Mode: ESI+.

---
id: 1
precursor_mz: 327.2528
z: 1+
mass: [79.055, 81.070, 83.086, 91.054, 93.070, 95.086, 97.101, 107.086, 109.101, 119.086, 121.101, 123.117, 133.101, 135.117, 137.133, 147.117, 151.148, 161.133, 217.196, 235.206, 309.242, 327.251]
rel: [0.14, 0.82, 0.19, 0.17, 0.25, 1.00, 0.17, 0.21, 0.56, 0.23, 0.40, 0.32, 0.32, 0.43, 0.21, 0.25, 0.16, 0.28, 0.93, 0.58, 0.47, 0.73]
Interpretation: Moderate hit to Neodihydroprotolichesterinic acid, O=C1OC(CCCCCCCCCC(C)(C)C)C(C(=O)O)C1C; C19H34O4 as [M+H]+. The formula is firmer than the structure. The isomer Nephromopsic acid (CCCCCCCCCCCCCC1OC(=O)C(C)C1C(=O)O) fits about as well. It comes off at 588 s.
Assigned peaks: m/z 79.055 C6H7+ | m/z 81.070 C6H9+ | m/z 83.086 C6H11+ | m/z 91.054 C7H7+ | m/z 93.070 C7H9+ | m/z 95.086 C7H11+ | m/z 97.101 C7H13+ | m/z 107.086 C8H11+ | m/z 109.101 C8H13+ | m/z 119.086 C9H11+ | m/z 121.101 C9H13+ | m/z 123.117 C9H15+ | m/z 133.101 C10H13+ | m/z 135.117 C10H15+ | m/z 137.133 C10H17+ | m/z 147.117 C11H15+ | m/z 151.148 C11H19+ | m/z 161.133 C12H17+ | m/z 217.196 C16H25+ | m/z 309.242 C19H33O3+ (loss of H2O) | m/z 327.251 precursor

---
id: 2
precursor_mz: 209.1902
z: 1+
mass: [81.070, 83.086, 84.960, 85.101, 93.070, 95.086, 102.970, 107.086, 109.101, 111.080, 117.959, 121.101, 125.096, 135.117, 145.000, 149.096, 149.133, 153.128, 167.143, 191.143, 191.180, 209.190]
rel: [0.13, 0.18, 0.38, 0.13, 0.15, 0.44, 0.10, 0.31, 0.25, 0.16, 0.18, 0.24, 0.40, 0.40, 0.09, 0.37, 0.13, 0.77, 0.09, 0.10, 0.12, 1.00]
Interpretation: The ion is C14H25O+. Estimated probability 1.00. It comes off at 566 s.
Assigned peaks: m/z 81.070 C6H9+ | m/z 83.086 C6H11+ | m/z 85.101 C6H13+ | m/z 93.070 C7H9+ | m/z 95.086 C7H11+ | m/z 107.086 C8H11+ | m/z 109.101 C8H13+ | m/z 111.080 C7H11O+ (loss of C7H14) | m/z 121.101 C9H13+ (loss of C5H12O) | m/z 125.096 C8H13O+ (loss of C6H12) | m/z 135.117 C10H15+ (loss of C4H10O) | m/z 149.133 C11H17+ (loss of C3H8O) | m/z 153.128 C10H17O+ (loss of C4H8) | m/z 167.143 C11H19O+ (loss of C3H6) | m/z 191.180 C14H23+ (loss of H2O) | m/z 209.190 precursor

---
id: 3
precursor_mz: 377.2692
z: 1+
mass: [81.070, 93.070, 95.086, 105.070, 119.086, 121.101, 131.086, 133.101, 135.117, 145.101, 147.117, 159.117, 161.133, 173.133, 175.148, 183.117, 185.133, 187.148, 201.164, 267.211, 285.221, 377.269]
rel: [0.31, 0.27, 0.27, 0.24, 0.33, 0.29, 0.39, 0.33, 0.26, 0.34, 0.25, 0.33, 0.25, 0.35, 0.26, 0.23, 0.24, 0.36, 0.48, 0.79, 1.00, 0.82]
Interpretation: The ion is C23H37O4+. Estimated probability 1.00. It comes off at 605 s.
Assigned peaks: m/z 81.070 C6H9+ | m/z 93.070 C7H9+ | m/z 95.086 C7H11+ | m/z 105.070 C8H9+ | m/z 119.086 C9H11+ | m/z 121.101 C9H13+ | m/z 131.086 C10H11+ | m/z 133.101 C10H13+ | m/z 135.117 C10H15+ | m/z 145.101 C11H13+ | m/z 147.117 C11H15+ | m/z 159.117 C12H15+ | m/z 161.133 C12H17+ | m/z 173.133 C13H17+ | m/z 175.148 C13H19+ | m/z 183.117 C14H15+ | m/z 185.133 C14H17+ | m/z 187.148 C14H19+ | m/z 201.164 C15H21+ | m/z 267.211 C20H27+ | m/z 285.221 C20H29O+ (loss of C3H8O3) | m/z 377.269 precursor

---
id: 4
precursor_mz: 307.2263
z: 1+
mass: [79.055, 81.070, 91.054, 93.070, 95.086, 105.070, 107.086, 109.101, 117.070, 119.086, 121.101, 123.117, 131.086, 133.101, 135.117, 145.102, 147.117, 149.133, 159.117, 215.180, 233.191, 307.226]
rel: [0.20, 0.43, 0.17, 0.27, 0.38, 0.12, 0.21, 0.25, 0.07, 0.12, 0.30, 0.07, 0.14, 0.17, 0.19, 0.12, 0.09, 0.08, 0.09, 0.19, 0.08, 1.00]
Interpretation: The ion is C19H31O3+. Estimated probability 1.00. It comes off at 572 s.
Assigned peaks: m/z 79.055 C6H7+ | m/z 81.070 C6H9+ | m/z 91.054 C7H7+ | m/z 93.070 C7H9+ | m/z 95.086 C7H11+ | m/z 105.070 C8H9+ | m/z 107.086 C8H11+ | m/z 109.101 C8H13+ | m/z 117.070 C9H9+ | m/z 119.086 C9H11+ | m/z 121.101 C9H13+ | m/z 123.117 C9H15+ | m/z 131.086 C10H11+ | m/z 133.101 C10H13+ | m/z 135.117 C10H15+ | m/z 145.102 C11H13+ | m/z 147.117 C11H15+ | m/z 149.133 C11H17+ | m/z 159.117 C12H15+ | m/z 215.180 C16H23+ (loss of C3H8O3) | m/z 233.191 C16H25O+ (loss of C3H6O2) | m/z 307.226 precursor

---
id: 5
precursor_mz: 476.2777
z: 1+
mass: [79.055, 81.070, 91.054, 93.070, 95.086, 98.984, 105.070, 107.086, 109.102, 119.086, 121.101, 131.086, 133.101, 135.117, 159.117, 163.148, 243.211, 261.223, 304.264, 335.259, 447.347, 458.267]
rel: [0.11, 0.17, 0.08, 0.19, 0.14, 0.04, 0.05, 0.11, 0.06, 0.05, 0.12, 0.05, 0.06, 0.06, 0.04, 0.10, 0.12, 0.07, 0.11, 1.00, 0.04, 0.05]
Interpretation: lysophosphatidylethanolamine; LPE 18:3; C23H42NO7P; [M+H]+. The chain is known only by its carbons and double bonds. It comes off at 587 s.
Assigned peaks: m/z 79.055 C6H7+ | m/z 81.070 C6H9+ | m/z 91.054 C7H7+ | m/z 93.070 C7H9+ | m/z 95.086 C7H11+ | m/z 98.984 H4O4P+ | m/z 105.070 C8H9+ | m/z 107.086 C8H11+ | m/z 109.102 C8H13+ | m/z 119.086 C9H11+ | m/z 121.101 C9H13+ | m/z 131.086 C10H11+ | m/z 133.101 C10H13+ | m/z 135.117 C10H15+ | m/z 163.148 C12H19+ | m/z 243.211 C18H27+ | m/z 261.223 C18H29O+ | m/z 304.264 C20H34NO+ | m/z 335.259 C21H35O3+ | m/z 458.267 C23H41NO6P+ (loss of H2O)

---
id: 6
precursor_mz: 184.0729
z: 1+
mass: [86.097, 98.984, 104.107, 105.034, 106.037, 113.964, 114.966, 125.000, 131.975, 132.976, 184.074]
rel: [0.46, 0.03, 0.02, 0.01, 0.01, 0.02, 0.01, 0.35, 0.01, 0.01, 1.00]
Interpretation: The ion is C5H15NO4P+. Class: Organonitrogen compounds. Possibly formed in the source. Estimated probability 0.91. It comes off at 585 s.
Assigned peaks: m/z 86.097 C5H12N+ (loss of H3PO4) | m/z 98.984 H4O4P+ (loss of C5H11N) | m/z 125.000 C2H6O4P+ (loss of C3H9N) | m/z 184.074 precursor

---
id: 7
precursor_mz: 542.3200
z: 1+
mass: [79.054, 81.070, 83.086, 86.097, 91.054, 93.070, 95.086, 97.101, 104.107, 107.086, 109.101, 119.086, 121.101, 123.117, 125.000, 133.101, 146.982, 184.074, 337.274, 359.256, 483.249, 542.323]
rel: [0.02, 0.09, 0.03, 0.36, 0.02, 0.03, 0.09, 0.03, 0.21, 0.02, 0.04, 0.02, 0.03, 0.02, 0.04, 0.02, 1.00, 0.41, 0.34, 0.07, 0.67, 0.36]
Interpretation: Likely formula C26H50NO7P ([M+Na]+, ion C26H50NNaO7P+). Class: Glycerophospholipids. Estimated probability 0.98. It comes off at 597 s.
Assigned peaks: m/z 81.070 C6H9+ | m/z 86.097 C5H12N+ | m/z 95.086 C7H11+ | m/z 104.107 C5H14NO+ | m/z 109.101 C8H13+ | m/z 146.982 C2H5NaO4P+ | m/z 337.274 C21H37O3+ | m/z 359.256 C21H36NaO3+ | m/z 483.249 C23H41NaO7P+ (loss of C3H9N) | m/z 542.323 precursor

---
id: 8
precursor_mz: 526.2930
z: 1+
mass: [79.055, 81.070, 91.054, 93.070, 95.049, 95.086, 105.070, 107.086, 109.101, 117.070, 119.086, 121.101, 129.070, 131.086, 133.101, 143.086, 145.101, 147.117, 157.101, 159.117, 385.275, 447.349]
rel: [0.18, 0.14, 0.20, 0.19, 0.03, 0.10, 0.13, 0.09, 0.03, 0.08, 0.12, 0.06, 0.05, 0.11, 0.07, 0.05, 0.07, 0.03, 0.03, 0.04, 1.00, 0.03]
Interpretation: Level 3: LPE 22:6 | C27H44NO7P | [M+H]+. It comes off at 597 s.
Assigned peaks: m/z 79.055 C6H7+ | m/z 81.070 C6H9+ | m/z 91.054 C7H7+ | m/z 93.070 C7H9+ | m/z 95.086 C7H11+ | m/z 105.070 C8H9+ | m/z 107.086 C8H11+ | m/z 117.070 C9H9+ | m/z 119.086 C9H11+ | m/z 121.101 C9H13+ | m/z 129.070 C10H9+ | m/z 131.086 C10H11+ | m/z 133.101 C10H13+ | m/z 143.086 C11H11+ | m/z 145.101 C11H13+ | m/z 385.275 C25H37O3+

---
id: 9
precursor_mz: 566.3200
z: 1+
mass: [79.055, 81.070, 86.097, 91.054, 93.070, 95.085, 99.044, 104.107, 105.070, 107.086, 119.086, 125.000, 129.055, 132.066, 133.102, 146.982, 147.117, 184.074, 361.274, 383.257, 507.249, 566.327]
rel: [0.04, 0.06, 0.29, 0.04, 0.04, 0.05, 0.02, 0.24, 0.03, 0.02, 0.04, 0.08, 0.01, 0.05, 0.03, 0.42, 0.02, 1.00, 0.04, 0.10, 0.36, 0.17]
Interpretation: The ion is C28H50NNaO7P+. Class: Glycerophospholipids. Estimated probability 0.95. It comes off at 599 s.
Assigned peaks: m/z 81.070 C6H9+ | m/z 86.097 C5H12N+ | m/z 93.070 C7H9+ | m/z 95.085 C7H11+ | m/z 104.107 C5H14NO+ | m/z 119.086 C9H11+ | m/z 132.066 C5H10NO3+ | m/z 146.982 C2H5NaO4P+ | m/z 507.249 C25H41NaO7P+ (loss of C3H9N) | m/z 566.327 precursor

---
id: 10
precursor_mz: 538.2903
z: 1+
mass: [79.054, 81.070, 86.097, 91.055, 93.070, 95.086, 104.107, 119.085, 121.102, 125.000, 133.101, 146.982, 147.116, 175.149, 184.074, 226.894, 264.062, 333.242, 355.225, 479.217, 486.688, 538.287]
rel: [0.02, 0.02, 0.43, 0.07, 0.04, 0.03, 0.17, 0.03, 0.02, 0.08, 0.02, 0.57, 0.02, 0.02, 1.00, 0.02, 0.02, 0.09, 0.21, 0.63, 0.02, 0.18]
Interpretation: The ion is C26H46NNaO7P+. Class: Glycerophospholipids. Estimated probability 0.96. It comes off at 568 s.
Assigned peaks: m/z 86.097 C5H12N+ | m/z 91.055 C7H7+ | m/z 104.107 C5H14NO+ | m/z 146.982 C2H5NaO4P+ | m/z 333.242 C19H34NaO3+ | m/z 479.217 C23H37NaO7P+ (loss of C3H9N) | m/z 538.287 precursor

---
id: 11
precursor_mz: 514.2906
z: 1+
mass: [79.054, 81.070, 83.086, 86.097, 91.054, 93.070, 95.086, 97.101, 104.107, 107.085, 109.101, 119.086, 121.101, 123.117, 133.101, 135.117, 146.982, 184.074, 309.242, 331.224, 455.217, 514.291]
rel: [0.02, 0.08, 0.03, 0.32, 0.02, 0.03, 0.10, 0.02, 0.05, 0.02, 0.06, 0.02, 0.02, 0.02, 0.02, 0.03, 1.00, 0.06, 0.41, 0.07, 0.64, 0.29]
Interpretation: Lipid LPC 16:2 (C24H46NO7P, [M+Na]+); chains and positions are not fixed. Estimated probability 0.94. It comes off at 564 s.
Assigned peaks: m/z 81.070 C6H9+ | m/z 86.097 C5H12N+ | m/z 95.086 C7H11+ | m/z 104.107 C5H14NO+ | m/z 109.101 C8H13+ | m/z 146.982 C2H5NaO4P+ | m/z 309.242 C19H33O3+ | m/z 331.224 C19H32NaO3+ | m/z 455.217 C21H37NaO7P+ (loss of C3H9N) | m/z 514.291 precursor

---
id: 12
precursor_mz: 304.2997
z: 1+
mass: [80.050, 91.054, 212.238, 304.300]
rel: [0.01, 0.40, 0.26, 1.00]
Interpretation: The ion is C21H38N+. Class: Benzene and substituted derivatives. Estimated probability 1.00. It comes off at 610 s.
Assigned peaks: m/z 91.054 C7H7+ | m/z 212.238 C14H30N+ (loss of C7H8) | m/z 304.300 precursor

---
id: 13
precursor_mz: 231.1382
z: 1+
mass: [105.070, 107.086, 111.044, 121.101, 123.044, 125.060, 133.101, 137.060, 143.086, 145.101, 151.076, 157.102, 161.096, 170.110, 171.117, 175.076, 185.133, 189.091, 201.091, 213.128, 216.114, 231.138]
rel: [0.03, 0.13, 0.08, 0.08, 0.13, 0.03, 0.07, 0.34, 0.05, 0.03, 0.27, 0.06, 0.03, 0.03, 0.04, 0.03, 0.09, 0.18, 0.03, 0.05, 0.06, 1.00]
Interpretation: The ion is C15H19O2+. Possibly formed in the source. Estimated probability 1.00. It comes off at 600 s.
Assigned peaks: m/z 105.070 C8H9+ | m/z 107.086 C8H11+ | m/z 111.044 C6H7O2+ | m/z 121.101 C9H13+ | m/z 123.044 C7H7O2+ | m/z 125.060 C7H9O2+ | m/z 133.101 C10H13+ (loss of C5H6O2) | m/z 137.060 C8H9O2+ (loss of C7H10) | m/z 143.086 C11H11+ (loss of C4H8O2) | m/z 145.101 C11H13+ (loss of C4H6O2) | m/z 151.076 C9H11O2+ (loss of C6H8) | m/z 157.102 C12H13+ (loss of C3H6O2) | m/z 161.096 C11H13O+ (loss of C4H6O) | m/z 171.117 C13H15+ (loss of C2H4O2) | m/z 175.076 C11H11O2+ (loss of C4H8) | m/z 185.133 C14H17+ (loss of CH2O2) | m/z 189.091 C12H13O2+ (loss of C3H6) | m/z 201.091 C13H13O2+ (loss of C2H6) | m/z 213.128 C15H17O+ (loss of H2O) | m/z 216.114 C14H16O2+• | m/z 231.138 precursor

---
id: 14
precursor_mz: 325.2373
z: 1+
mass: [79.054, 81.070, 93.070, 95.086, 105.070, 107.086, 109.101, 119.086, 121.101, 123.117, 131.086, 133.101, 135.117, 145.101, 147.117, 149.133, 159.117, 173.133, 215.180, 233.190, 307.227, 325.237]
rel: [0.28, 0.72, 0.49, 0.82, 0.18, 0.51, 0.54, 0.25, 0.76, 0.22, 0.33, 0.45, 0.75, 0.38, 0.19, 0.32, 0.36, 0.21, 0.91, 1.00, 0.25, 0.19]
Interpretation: The ion is C19H33O4+. Estimated probability 1.00. It comes off at 572 s.
Assigned peaks: m/z 79.054 C6H7+ | m/z 81.070 C6H9+ | m/z 93.070 C7H9+ | m/z 95.086 C7H11+ | m/z 105.070 C8H9+ | m/z 107.086 C8H11+ | m/z 109.101 C8H13+ | m/z 119.086 C9H11+ | m/z 121.101 C9H13+ | m/z 123.117 C9H15+ | m/z 131.086 C10H11+ | m/z 133.101 C10H13+ | m/z 135.117 C10H15+ | m/z 145.101 C11H13+ | m/z 147.117 C11H15+ | m/z 149.133 C11H17+ | m/z 159.117 C12H15+ | m/z 173.133 C13H17+ | m/z 215.180 C16H23+ | m/z 233.190 C16H25O+ (loss of C3H8O3) | m/z 307.227 C19H31O3+ (loss of H2O) | m/z 325.237 precursor

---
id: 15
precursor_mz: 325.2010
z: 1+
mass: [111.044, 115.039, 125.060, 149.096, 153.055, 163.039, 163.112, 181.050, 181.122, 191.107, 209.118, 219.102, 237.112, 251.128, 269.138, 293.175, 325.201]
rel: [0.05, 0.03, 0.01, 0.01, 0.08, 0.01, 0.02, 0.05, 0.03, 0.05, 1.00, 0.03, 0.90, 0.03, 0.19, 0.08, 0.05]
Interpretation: Best ion formula, uncertain: C18H29O5+. Estimated probability 0.84. It comes off at 606 s.
Assigned peaks: m/z 111.044 C6H7O2+ | m/z 153.055 C8H9O3+ | m/z 181.050 C9H9O4+ | m/z 191.107 C12H15O2+ | m/z 209.118 C12H17O3+ | m/z 237.112 C13H17O4+ (loss of C5H12O) | m/z 269.138 C14H21O5+ (loss of C4H8) | m/z 293.175 C17H25O4+ (loss of CH4O) | m/z 325.201 precursor

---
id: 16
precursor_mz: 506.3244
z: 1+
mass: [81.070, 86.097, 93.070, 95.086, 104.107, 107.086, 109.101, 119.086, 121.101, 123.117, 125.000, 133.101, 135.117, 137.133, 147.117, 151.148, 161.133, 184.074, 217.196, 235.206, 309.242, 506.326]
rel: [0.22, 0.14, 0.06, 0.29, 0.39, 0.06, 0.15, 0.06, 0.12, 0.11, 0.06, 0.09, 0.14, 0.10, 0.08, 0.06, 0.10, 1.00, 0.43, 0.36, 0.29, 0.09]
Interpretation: lysophosphatidylcholine; LPC 17:2; C25H48NO7P; [M+H]+. Double-bond position and branching are not determined. It comes off at 587 s.
Assigned peaks: m/z 81.070 C6H9+ | m/z 86.097 C5H12N+ | m/z 93.070 C7H9+ | m/z 95.086 C7H11+ | m/z 104.107 C5H14NO+ | m/z 107.086 C8H11+ | m/z 109.101 C8H13+ | m/z 119.086 C9H11+ | m/z 121.101 C9H13+ | m/z 123.117 C9H15+ | m/z 125.000 C2H6O4P+ | m/z 133.101 C10H13+ | m/z 135.117 C10H15+ | m/z 137.133 C10H17+ | m/z 147.117 C11H15+ | m/z 151.148 C11H19+ | m/z 161.133 C12H17+ | m/z 184.074 C5H15NO4P+ | m/z 217.196 C16H25+ | m/z 235.206 C16H27O+ | m/z 309.242 C19H33O3+ | m/z 506.326 precursor

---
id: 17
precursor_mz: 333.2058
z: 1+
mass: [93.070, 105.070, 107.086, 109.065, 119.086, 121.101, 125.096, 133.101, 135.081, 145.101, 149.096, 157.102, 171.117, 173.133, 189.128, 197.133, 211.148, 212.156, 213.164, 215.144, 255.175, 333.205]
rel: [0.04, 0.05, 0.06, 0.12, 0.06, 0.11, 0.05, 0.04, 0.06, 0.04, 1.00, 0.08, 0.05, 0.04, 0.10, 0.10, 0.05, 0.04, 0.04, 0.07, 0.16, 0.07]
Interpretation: The ion is C20H29O4+. Estimated probability 1.00. It comes off at 568 s.
Assigned peaks: m/z 105.070 C8H9+ | m/z 107.086 C8H11+ | m/z 109.065 C7H9O+ | m/z 119.086 C9H11+ | m/z 121.101 C9H13+ | m/z 125.096 C8H13O+ | m/z 133.101 C10H13+ | m/z 135.081 C9H11O+ | m/z 149.096 C10H13O+ | m/z 157.102 C12H13+ | m/z 171.117 C13H15+ | m/z 173.133 C13H17+ | m/z 189.128 C13H17O+ | m/z 197.133 C15H17+ | m/z 211.148 C16H19+ | m/z 213.164 C16H21+ | m/z 215.144 C15H19O+ | m/z 255.175 C18H23O+ (loss of C2H6O3) | m/z 333.205 precursor

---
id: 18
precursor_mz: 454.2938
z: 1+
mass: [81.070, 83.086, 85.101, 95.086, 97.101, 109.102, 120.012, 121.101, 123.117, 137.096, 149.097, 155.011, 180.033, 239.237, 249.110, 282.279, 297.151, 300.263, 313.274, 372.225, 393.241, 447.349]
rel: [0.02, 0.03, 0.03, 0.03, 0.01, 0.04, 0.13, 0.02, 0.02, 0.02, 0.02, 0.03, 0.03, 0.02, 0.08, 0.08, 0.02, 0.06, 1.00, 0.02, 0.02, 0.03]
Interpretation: Fragments are those of a lysophosphatidylethanolamine. Mass fits LPE 16:0, C21H44NO7P, as [M+H]+. It comes off at 612 s.
Assigned peaks: m/z 109.102 C8H13+ | m/z 282.279 C18H36NO+ | m/z 313.274 C19H37O3+

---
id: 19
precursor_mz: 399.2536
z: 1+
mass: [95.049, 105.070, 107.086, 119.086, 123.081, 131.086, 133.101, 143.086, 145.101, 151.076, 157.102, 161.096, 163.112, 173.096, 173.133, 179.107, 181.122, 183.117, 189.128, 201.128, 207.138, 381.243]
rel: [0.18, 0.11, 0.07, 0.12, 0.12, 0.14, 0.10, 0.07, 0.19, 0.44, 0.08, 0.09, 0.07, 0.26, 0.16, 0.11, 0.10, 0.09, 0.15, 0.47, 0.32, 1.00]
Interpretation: The ion is C25H35O4+. Estimated probability 1.00. It comes off at 581 s.
Assigned peaks: m/z 95.049 C6H7O+ | m/z 105.070 C8H9+ | m/z 107.086 C8H11+ | m/z 119.086 C9H11+ | m/z 123.081 C8H11O+ | m/z 131.086 C10H11+ | m/z 133.101 C10H13+ | m/z 143.086 C11H11+ | m/z 145.101 C11H13+ | m/z 151.076 C9H11O2+ | m/z 157.102 C12H13+ | m/z 161.096 C11H13O+ | m/z 163.112 C11H15O+ | m/z 173.096 C12H13O+ | m/z 173.133 C13H17+ | m/z 179.107 C11H15O2+ | m/z 181.122 C11H17O2+ | m/z 183.117 C14H15+ | m/z 189.128 C13H17O+ | m/z 201.128 C14H17O+ | m/z 207.138 C13H19O2+ | m/z 381.243 C25H33O3+ (loss of H2O)

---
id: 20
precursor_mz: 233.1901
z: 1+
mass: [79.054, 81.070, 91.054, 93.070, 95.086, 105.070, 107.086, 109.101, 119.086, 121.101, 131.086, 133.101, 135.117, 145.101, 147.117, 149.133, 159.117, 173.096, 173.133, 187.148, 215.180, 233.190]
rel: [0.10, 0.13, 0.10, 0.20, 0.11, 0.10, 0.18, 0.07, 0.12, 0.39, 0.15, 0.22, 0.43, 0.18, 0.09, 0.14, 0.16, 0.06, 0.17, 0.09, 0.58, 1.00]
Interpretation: The ion is C16H25O+. Possibly formed in the source. Estimated probability 1.00. It comes off at 572 s.
Assigned peaks: m/z 79.054 C6H7+ | m/z 81.070 C6H9+ | m/z 91.054 C7H7+ | m/z 93.070 C7H9+ | m/z 95.086 C7H11+ | m/z 105.070 C8H9+ | m/z 107.086 C8H11+ | m/z 109.101 C8H13+ | m/z 119.086 C9H11+ | m/z 121.101 C9H13+ | m/z 131.086 C10H11+ | m/z 133.101 C10H13+ | m/z 135.117 C10H15+ (loss of C6H10O) | m/z 145.101 C11H13+ (loss of C5H12O) | m/z 147.117 C11H15+ (loss of C5H10O) | m/z 149.133 C11H17+ (loss of C5H8O) | m/z 159.117 C12H15+ (loss of C4H10O) | m/z 173.133 C13H17+ (loss of C3H8O) | m/z 187.148 C14H19+ (loss of C2H6O) | m/z 215.180 C16H23+ (loss of H2O) | m/z 233.190 precursor

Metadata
Sample origin: Pseudo-nitzschia subpacifica
Mass spectrometer: Q-Exactive
Study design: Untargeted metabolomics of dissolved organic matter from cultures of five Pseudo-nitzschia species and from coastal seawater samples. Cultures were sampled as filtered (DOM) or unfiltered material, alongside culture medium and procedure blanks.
Run details: material: culture dissolved organic matter; extract: unfiltered
Title: Pseudonitzschia Metabolomes
Keywords: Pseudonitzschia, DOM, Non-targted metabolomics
